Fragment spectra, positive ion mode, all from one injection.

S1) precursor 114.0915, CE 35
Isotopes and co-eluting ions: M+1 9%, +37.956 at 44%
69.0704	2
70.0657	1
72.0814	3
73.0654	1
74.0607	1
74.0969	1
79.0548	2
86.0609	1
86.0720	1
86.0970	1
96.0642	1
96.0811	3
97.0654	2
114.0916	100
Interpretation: The ion is C6H12NO+. Estimated probability 1.00. Observed at 23.3 min.
Assigned peaks: 69.0704: C5H9+ (loss of CH3NO); 70.0657: C4H8N+ (loss of C2H4O); 72.0814: C4H10N+ (loss of C2H2O); 73.0654: C4H9O+ (loss of C2H3N); 74.0607: C3H8NO+ (loss of C3H4); 79.0548: C6H7+ (loss of H2O + NH3); 86.0609: C4H8NO+ (loss of C2H4); 86.0970: C5H12N+ (loss of CO); 96.0811: C6H10N+ (loss of H2O); 97.0654: C6H9O+ (loss of NH3); 114.0916: precursor

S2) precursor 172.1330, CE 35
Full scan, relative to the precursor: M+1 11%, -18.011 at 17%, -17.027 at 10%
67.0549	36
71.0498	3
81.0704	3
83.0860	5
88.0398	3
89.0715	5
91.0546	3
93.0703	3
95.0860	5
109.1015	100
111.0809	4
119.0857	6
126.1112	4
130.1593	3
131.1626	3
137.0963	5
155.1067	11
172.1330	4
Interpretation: The ion is C9H18NO2+. Estimated probability 1.00. Observed at 23.3 min.
Assigned peaks: 67.0549: C5H7+; 83.0860: C6H11+ (loss of C3H7NO2); 95.0860: C7H11+ (loss of C2H7NO2); 109.1015: C8H13+ (loss of CH5NO2); 119.0857: C9H11+ (loss of 2 H2O + NH3); 137.0963: C9H13O+ (loss of H2O + NH3); 155.1067: C9H15O2+ (loss of NH3); 172.1330: precursor

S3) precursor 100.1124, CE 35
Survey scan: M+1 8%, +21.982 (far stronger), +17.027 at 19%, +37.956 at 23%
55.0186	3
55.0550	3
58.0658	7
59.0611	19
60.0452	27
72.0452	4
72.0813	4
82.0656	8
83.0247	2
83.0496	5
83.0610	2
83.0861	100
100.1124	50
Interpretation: The ion is C6H14N+. Likely class: Organonitrogen compounds. Estimated probability 1.00. Observed at 23.1 min.
Assigned peaks: 58.0658: C3H8N+ (loss of C3H6); 83.0861: C6H11+ (loss of NH3); 100.1124: precursor

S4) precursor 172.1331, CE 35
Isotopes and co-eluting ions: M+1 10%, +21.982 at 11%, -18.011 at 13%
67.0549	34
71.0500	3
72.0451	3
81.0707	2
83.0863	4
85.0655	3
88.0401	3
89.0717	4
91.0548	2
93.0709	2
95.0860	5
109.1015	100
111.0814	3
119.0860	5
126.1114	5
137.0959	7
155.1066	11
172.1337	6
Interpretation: The ion is C9H18NO2+. Estimated probability 1.00. Observed at 22.6 min.
Assigned peaks: 67.0549: C5H7+; 83.0863: C6H11+ (loss of C3H7NO2); 95.0860: C7H11+ (loss of C2H7NO2); 109.1015: C8H13+ (loss of CH5NO2); 119.0860: C9H11+ (loss of 2 H2O + NH3); 137.0959: C9H13O+ (loss of H2O + NH3); 155.1066: C9H15O2+ (loss of NH3); 172.1337: precursor

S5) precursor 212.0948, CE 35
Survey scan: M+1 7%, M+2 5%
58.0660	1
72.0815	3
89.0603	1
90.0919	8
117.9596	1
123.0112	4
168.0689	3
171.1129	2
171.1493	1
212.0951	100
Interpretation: The ion is C7H18NO4S+. Estimated probability 1.00. Observed at 23.6 min.
Structure candidates for C7H17NO4S [M+H]+, most likely first: C[N+](C)(CCO)CCCS(=O)(=O)[O-] (0.30); something else (0.70)
Assigned peaks: 58.0660: C3H8N+; 72.0815: C4H10N+; 89.0603: C4H9O2+; 90.0919: C4H12NO+; 123.0112: C3H7O3S+ (loss of C4H11NO); 168.0689: C5H14NO3S+ (loss of C2H4O); 212.0951: precursor

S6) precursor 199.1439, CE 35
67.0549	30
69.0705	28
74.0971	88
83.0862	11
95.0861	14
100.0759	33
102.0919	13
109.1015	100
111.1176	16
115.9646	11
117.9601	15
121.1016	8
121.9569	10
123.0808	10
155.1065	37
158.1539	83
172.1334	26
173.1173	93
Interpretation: The ion is C10H19N2O2+. Estimated probability 0.96. Observed at 23.3 min.
Assigned peaks: 67.0549: C5H7+; 69.0705: C5H9+; 74.0971: C4H12N+; 83.0862: C6H11+; 95.0861: C7H11+; 100.0759: C5H10NO+ (loss of C5H9NO); 102.0919: C5H12NO+ (loss of C5H7NO); 109.1015: C8H13+ (loss of C2H6N2O2); 111.1176: C8H15+ (loss of C2H4N2O2); 121.1016: C9H13+ (loss of CH6N2O2); 123.0808: C8H11O+ (loss of C2H8N2O); 155.1065: C9H15O2+ (loss of CH4N2); 172.1334: C9H18NO2+ (loss of HCN)

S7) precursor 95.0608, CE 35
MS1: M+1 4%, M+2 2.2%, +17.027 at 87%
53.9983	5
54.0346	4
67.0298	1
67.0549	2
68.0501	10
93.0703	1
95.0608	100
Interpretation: The ion is C5H7N2+. Estimated probability 1.00. Observed at 23.4 min.
Assigned peaks: 54.0346: C3H4N+ (loss of C2H3N); 67.0298: C3H3N2+ (loss of C2H4); 68.0501: C4H6N+ (loss of HCN); 95.0608: precursor

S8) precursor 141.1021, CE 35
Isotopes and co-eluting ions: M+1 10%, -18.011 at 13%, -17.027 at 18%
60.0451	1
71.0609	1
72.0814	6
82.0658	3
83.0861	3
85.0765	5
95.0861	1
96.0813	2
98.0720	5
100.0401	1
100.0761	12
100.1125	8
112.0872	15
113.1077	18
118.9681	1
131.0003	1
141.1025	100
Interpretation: The ion is C7H13N2O+. Estimated probability 0.99. Observed at 23.4 min.
Assigned peaks: 60.0451: C2H6NO+ (loss of C5H7N); 71.0609: C3H7N2+ (loss of C4H6O); 72.0814: C4H10N+ (loss of C3H3NO); 82.0658: C5H8N+ (loss of C2H5NO); 83.0861: C6H11+ (loss of CH2N2O); 85.0765: C4H9N2+ (loss of C3H4O); 96.0813: C6H10N+ (loss of CH3NO); 100.0761: C5H10NO+ (loss of C2H3N); 113.1077: C6H13N2+ (loss of CO); 141.1025: precursor

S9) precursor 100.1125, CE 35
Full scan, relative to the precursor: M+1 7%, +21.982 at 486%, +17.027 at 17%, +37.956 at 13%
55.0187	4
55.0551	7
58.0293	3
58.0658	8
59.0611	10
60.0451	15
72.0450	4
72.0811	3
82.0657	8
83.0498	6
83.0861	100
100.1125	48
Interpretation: The ion is C6H14N+. Estimated probability 1.00. Observed at 22.8 min.
Assigned peaks: 55.0551: C4H7+ (loss of C2H7N); 58.0658: C3H8N+ (loss of C3H6); 83.0861: C6H11+ (loss of NH3); 100.1125: precursor

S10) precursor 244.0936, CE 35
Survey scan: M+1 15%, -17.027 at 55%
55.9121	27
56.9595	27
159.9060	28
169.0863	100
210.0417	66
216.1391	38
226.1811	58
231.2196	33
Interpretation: Not annotated. Observed at 23.6 min.

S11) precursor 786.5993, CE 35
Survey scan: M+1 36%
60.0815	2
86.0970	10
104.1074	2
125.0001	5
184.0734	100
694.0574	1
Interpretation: Lipid: PC 36:2 (C44H84NO8P, [M+H]+). Observed at 23.6 min.
Assigned peaks: 86.0970: C5H12N+; 125.0001: C2H6O4P+; 184.0734: C5H15NO4P+

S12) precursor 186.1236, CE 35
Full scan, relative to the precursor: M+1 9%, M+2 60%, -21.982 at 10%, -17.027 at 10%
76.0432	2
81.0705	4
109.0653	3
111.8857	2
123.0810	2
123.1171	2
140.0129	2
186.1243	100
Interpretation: No annotation. Observed at 22.5 min.

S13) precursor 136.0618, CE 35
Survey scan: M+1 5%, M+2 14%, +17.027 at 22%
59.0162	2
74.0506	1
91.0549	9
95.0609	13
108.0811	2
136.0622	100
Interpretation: Unassigned. Observed at 22.8 min.

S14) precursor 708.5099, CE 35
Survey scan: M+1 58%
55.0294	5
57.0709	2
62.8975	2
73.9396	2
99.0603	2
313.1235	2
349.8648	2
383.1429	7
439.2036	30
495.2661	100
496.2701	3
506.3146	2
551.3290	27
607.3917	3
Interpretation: No annotation. Observed at 23.4 min.

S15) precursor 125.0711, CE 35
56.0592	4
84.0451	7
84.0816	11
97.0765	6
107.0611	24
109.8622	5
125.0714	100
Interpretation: C6H9N2O+; most likely C6H8N2O as [M+H]+. No structure assigned. Estimated probability 0.92. Observed at 22.8 min.
Assigned peaks: 84.0451: C4H6NO+ (loss of C2H3N); 97.0765: C5H9N2+ (loss of CO); 107.0611: C6H7N2+ (loss of H2O); 125.0714: precursor

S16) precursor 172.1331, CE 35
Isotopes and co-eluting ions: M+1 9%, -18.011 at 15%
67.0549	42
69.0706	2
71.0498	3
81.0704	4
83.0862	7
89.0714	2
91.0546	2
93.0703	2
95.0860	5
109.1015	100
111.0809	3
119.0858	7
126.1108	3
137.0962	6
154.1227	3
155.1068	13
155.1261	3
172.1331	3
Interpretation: The ion is C9H18NO2+. Estimated probability 1.00. Observed at 22.9 min.
Assigned peaks: 67.0549: C5H7+; 83.0862: C6H11+ (loss of C3H7NO2); 95.0860: C7H11+ (loss of C2H7NO2); 109.1015: C8H13+ (loss of CH5NO2); 119.0858: C9H11+ (loss of 2 H2O + NH3); 137.0962: C9H13O+ (loss of H2O + NH3); 155.1068: C9H15O2+ (loss of NH3); 172.1331: precursor

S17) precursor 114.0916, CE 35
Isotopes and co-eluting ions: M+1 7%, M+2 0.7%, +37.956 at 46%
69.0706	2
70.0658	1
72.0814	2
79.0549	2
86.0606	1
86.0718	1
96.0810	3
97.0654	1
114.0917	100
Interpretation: The ion is C6H12NO+. Estimated probability 1.00. Observed at 22.6 min.
Assigned peaks: 69.0706: C5H9+ (loss of CH3NO); 70.0658: C4H8N+ (loss of C2H4O); 72.0814: C4H10N+ (loss of C2H2O); 79.0549: C6H7+ (loss of H2O + NH3); 86.0606: C4H8NO+ (loss of C2H4); 96.0810: C6H10N+ (loss of H2O); 97.0654: C6H9O+ (loss of NH3); 114.0917: precursor

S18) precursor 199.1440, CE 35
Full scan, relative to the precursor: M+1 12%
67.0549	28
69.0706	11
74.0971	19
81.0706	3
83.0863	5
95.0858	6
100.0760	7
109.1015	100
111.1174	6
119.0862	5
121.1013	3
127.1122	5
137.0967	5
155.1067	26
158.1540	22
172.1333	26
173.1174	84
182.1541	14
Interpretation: The ion is C10H19N2O2+. Estimated probability 0.96. Observed at 22.9 min.
Assigned peaks: 67.0549: C5H7+; 69.0706: C5H9+; 74.0971: C4H12N+; 83.0863: C6H11+; 95.0858: C7H11+; 100.0760: C5H10NO+ (loss of C5H9NO); 109.1015: C8H13+ (loss of C2H6N2O2); 111.1174: C8H15+ (loss of C2H4N2O2); 119.0862: C9H11+ (loss of CH8N2O2); 127.1122: C8H15O+ (loss of C2H4N2O); 137.0967: C9H13O+ (loss of CH6N2O); 155.1067: C9H15O2+ (loss of CH4N2); 172.1333: C9H18NO2+ (loss of HCN)

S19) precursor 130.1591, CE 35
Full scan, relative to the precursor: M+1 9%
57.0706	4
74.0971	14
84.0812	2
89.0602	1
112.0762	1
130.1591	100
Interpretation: The ion is C8H20N+. Estimated probability 1.00. Observed at 22.7 min.
Assigned peaks: 57.0706: C4H9+ (loss of C4H11N); 74.0971: C4H12N+ (loss of C4H8); 130.1591: precursor

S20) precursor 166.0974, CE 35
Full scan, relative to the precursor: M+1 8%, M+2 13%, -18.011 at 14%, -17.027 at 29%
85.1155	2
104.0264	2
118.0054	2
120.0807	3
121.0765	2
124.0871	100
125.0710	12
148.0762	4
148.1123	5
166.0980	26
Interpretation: C8H12N3O+; most likely C8H11N3O as [M+H]+. No structure assigned. Estimated probability 0.97. Observed at 23.3 min.
Structure candidates for C8H11N3O [M+H]+, most likely first: N-(2,5-dimethylpyrimidin-4-yl)acetamide, CC(=O)Nc1nc(C)ncc1C (in silico) (0.08); N-(2,6-dimethylpyrimidin-4-yl)acetamide, CC(=O)Nc1cc(C)nc(C)n1 (in silico) (0.06); N-(4,6-dimethylpyrimidin-2-yl)acetamide, CC(=O)Nc1nc(C)cc(C)n1 (0.06); something else (0.80)
Assigned peaks: 124.0871: C6H10N3+ (loss of C2H2O); 125.0710: C6H9N2O+ (loss of C2H3N); 166.0980: precursor

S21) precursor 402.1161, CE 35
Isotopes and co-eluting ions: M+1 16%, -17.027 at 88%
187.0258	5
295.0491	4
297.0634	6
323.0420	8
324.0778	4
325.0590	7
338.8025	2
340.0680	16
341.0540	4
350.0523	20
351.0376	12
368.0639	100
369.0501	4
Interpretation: No confident match or formula. Observed at 23.3 min.

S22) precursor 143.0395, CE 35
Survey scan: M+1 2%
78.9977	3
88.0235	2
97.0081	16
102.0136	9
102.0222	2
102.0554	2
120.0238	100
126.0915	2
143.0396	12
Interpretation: No annotation. Observed at 22.7 min.

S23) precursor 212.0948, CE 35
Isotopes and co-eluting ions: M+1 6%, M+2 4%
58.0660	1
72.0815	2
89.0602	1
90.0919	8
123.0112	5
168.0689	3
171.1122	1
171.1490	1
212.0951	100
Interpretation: The ion is C7H18NO4S+. Estimated probability 1.00. Observed at 23.2 min.
Structure candidates for C7H17NO4S [M+H]+, most likely first: C[N+](C)(CCO)CCCS(=O)(=O)[O-] (0.30); something else (0.70)
Assigned peaks: 58.0660: C3H8N+; 72.0815: C4H10N+; 89.0602: C4H9O2+; 90.0919: C4H12NO+; 123.0112: C3H7O3S+ (loss of C4H11NO); 168.0689: C5H14NO3S+ (loss of C2H4O); 212.0951: precursor

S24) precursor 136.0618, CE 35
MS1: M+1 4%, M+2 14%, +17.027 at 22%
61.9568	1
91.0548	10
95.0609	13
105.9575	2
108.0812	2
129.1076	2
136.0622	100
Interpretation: Not annotated. Observed at 22.4 min.

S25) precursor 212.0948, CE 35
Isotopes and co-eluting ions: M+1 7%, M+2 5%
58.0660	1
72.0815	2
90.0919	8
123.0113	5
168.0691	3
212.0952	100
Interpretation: The ion is C7H18NO4S+. Estimated probability 1.00. Observed at 22.9 min.
Structure candidates for C7H17NO4S [M+H]+, most likely first: C[N+](C)(CCO)CCCS(=O)(=O)[O-] (0.30); something else (0.70)
Assigned peaks: 58.0660: C3H8N+; 72.0815: C4H10N+; 90.0919: C4H12NO+; 123.0113: C3H7O3S+ (loss of C4H11NO); 168.0691: C5H14NO3S+ (loss of C2H4O); 212.0952: precursor

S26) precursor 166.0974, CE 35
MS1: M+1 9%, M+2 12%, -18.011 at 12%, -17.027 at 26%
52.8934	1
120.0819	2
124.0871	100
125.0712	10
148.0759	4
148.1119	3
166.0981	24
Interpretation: C8H12N3O+; most likely C8H11N3O as [M+H]+. No structure assigned. Estimated probability 0.98. Observed at 23.7 min.
Structure candidates for C8H11N3O [M+H]+, most likely first: N-(2,5-dimethylpyrimidin-4-yl)acetamide, CC(=O)Nc1nc(C)ncc1C (in silico) (0.08); N-(2,6-dimethylpyrimidin-4-yl)acetamide, CC(=O)Nc1cc(C)nc(C)n1 (in silico) (0.06); N-(4,6-dimethylpyrimidin-2-yl)acetamide, CC(=O)Nc1nc(C)cc(C)n1 (0.06); something else (0.80)
Assigned peaks: 124.0871: C6H10N3+ (loss of C2H2O); 125.0712: C6H9N2O+ (loss of C2H3N); 166.0981: precursor

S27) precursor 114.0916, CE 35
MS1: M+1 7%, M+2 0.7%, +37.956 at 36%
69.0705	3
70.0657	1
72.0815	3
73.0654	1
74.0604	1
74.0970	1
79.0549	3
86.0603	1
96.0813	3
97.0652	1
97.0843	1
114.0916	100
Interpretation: The ion is C6H12NO+. Estimated probability 1.00. Observed at 23.6 min.
Assigned peaks: 69.0705: C5H9+ (loss of CH3NO); 70.0657: C4H8N+ (loss of C2H4O); 72.0815: C4H10N+ (loss of C2H2O); 73.0654: C4H9O+ (loss of C2H3N); 74.0604: C3H8NO+ (loss of C3H4); 79.0549: C6H7+ (loss of H2O + NH3); 86.0603: C4H8NO+ (loss of C2H4); 96.0813: C6H10N+ (loss of H2O); 97.0652: C6H9O+ (loss of NH3); 114.0916: precursor

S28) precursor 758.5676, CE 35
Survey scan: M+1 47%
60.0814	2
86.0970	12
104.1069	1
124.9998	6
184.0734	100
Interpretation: [M+H]+ of PC 34:2, C42H80NO8P (rule-based lipid annotation). Observed at 23.4 min.
Assigned peaks: 86.0970: C5H12N+; 124.9998: C2H6O4P+; 184.0734: C5H15NO4P+

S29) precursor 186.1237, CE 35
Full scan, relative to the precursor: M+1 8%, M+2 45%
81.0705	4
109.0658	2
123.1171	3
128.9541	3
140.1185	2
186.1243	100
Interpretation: No confident match or formula. Observed at 22.8 min.
